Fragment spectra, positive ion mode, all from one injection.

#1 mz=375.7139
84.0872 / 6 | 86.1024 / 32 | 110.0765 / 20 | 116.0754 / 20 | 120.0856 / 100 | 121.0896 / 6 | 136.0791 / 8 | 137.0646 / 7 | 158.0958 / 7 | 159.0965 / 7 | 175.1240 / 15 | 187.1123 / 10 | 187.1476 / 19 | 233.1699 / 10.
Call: No confident match or formula. Retention time: 211 s.

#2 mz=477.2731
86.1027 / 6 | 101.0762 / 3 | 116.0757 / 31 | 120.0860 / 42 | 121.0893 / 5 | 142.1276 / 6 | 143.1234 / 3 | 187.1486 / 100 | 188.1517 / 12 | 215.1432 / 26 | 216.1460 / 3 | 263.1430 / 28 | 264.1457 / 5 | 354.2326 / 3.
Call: Fragment formulas: 263.1430 C14H19N2O3+, 187.1486 C14H19+. Ion C24H37N4O6+, likely [M+H]+ of C24H36N4O6; structure open. Class: Polypeptides. (p = 0.99). Retention time: 221 s.
Candidates for C24H36N4O6 [M+H]+, with the chance of each: 13% CCC(C)C(NC(=O)C(N)C(C)O)C(=O)NC(Cc1ccccc1)C(=O)N1CCCC1C(=O)O (in silico); 8% CC(C)CC(NC(=O)C(N)C(C)O)C(=O)NC(Cc1ccccc1)C(=O)N1CCCC1C(=O)O (in silico); 79% none of these

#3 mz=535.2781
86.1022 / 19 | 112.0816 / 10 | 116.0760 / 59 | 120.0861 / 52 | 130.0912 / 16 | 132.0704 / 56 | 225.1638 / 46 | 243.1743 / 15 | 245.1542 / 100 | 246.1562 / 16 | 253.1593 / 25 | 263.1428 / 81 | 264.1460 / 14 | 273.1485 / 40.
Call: Main product ions: 253.1593 C18H21O+, 245.1542 C16H21O2+, 225.1638 C17H21+. Ion C26H39N4O8+, likely [M+H]+ of C26H38N4O8; structure open. Class: Polypeptides. (p = 0.92). Retention time: 224 s.

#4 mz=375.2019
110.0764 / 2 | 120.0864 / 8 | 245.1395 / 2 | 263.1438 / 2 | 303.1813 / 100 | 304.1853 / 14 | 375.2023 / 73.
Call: Ion C16H32NaO8+, likely [M+Na]+ of C16H32O8; structure open. Class: Carboxylic acids and derivatives. (p = 0.95). Retention time: 233 s.
Candidates for C16H32O8 [M+Na]+, with the chance of each: 10% CCCOCCOCCOCCOCCOCCOCCC(=O)O; 8% CC(C)OCCOCCOCCOCCOCCOCCC(=O)O; 82% none of these

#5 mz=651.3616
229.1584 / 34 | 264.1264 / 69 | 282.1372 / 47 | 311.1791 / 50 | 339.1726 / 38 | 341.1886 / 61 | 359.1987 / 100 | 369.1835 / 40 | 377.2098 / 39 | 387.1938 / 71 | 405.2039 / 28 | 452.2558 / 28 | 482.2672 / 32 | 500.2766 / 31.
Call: Assigned ions: 387.1938 C21H27N2O5+, 359.1987 C20H27N2O4+, 341.1886 C20H25N2O3+, 264.1264 C14H18NO4+. Ion C32H51N4O10+, likely [M+H]+ of C32H50N4O10; structure open. Class: Carboxylic acids and derivatives. (p = 0.94). Retention time: 240 s.
Candidates for C32H50N4O10 [M+H]+, with the chance of each: 18% CC(C)CC(NC(=O)C(Cc1ccccc1)NCC(=O)C(O)C(O)C(O)CO)C(=O)NC(CC(C)C)C(=O)N1CCCC1C(=O)O (in silico); 82% none of these

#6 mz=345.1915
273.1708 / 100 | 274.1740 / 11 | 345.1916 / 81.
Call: Ion C15H30NaO7+, likely [M+Na]+ of C15H30O7; structure open. (p = 0.98). Retention time: 243 s.
Candidates for C15H30O7 [M+Na]+, with the chance of each: 22% CC(O)COC(C)COC(C)COC(C)COCCC(=O)O; 12% CC(O)COC(C)COC(C)COC(C)COC(C)C(=O)O (in silico); 7% CCCCOCCOCCOCCOCCOCCC(=O)O; 59% none of these

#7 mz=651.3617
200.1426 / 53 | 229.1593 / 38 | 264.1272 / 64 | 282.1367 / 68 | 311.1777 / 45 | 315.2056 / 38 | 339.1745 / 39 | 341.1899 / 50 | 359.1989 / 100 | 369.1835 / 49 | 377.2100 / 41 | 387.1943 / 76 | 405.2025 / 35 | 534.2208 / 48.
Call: Assigned ions: 387.1943 C21H27N2O5+, 359.1989 C20H27N2O4+. Ion C32H51N4O10+, likely [M+H]+ of C32H50N4O10; structure open. Class: Carboxylic acids and derivatives. (p = 0.92). Retention time: 244 s.
Candidates for C32H50N4O10 [M+H]+, with the chance of each: 18% CC(C)CC(NC(=O)C(Cc1ccccc1)NCC(=O)C(O)C(O)C(O)CO)C(=O)NC(CC(C)C)C(=O)N1CCCC1C(=O)O (in silico); 82% none of these

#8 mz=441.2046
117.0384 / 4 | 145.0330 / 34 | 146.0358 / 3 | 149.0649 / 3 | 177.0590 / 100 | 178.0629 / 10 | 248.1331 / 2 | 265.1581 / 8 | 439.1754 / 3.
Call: Diferuloyl putrescine, COc1cc(C=CC(=O)NCCCCNC(=O)C=Cc2ccc(O)c(OC)c2)ccc1O; C24H28N2O6, [M+H]+. No standard was run. Class: Cinnamic acids and derivatives. (p = 0.94). Retention time: 259 s.
Candidates for C24H28N2O6 [M+H]+, with the chance of each: 94% Diferuloyl putrescine, COc1cc(C=CC(=O)NCCCCNC(=O)C=Cc2ccc(O)c(OC)c2)ccc1O; 6% none of these

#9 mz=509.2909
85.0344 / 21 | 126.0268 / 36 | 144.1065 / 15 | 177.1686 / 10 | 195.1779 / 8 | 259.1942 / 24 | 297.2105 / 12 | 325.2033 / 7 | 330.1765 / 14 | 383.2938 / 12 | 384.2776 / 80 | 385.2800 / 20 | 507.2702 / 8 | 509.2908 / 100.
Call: Fragments: 384.2776 C21H38NO5+, 383.2938 C21H39N2O4+, 330.1765 C16H28NO4S+. Ion C23H45N2O8S+, likely [M+H]+ of C23H44N2O8S; structure open. Class: Fatty Acyls. (p = 0.95). Retention time: 260 s.
Candidates for C23H44N2O8S [M+H]+, with the chance of each: 22% C[N+](C)(C)CC(CC(=O)[O-])OC(=O)CCCCCCCCCCCCC(=O)NCCS(=O)(=O)O (in silico); 78% none of these

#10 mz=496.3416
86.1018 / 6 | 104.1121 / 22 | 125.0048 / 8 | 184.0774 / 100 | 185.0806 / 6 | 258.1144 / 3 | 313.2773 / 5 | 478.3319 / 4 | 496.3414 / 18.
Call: Main product ions: 313.2773 C19H37O3+, 184.0774 C12H10NO+. Ion formula C24H51NO7P+; adduct and structure open. Class: Glycerophospholipids. (p = 0.99). Retention time: 398 s.

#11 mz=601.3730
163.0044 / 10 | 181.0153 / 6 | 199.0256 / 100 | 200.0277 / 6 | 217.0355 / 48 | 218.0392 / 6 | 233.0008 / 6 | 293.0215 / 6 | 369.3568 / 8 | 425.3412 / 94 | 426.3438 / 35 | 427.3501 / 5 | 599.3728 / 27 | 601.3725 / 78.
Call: Ion formula C33H54NaO8+; adduct and structure open. Class: Steroids and steroid derivatives. This ion alone may not settle the call. (p = 0.93). Retention time: 412 s.

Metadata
Organism: Mus musculus
Acquired on: impact
Study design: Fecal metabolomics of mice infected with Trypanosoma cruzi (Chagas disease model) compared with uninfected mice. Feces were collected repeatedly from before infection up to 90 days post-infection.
Sample: time: day 7 post-infection; treatment: uninfected control; infection phase: post; material: feces; latitude and longitude as deposited: 32.84 N, 117.26 W; health: healthy; method: LC-MS C18 positive ESI, maXis Impact; extract: 50% methanol
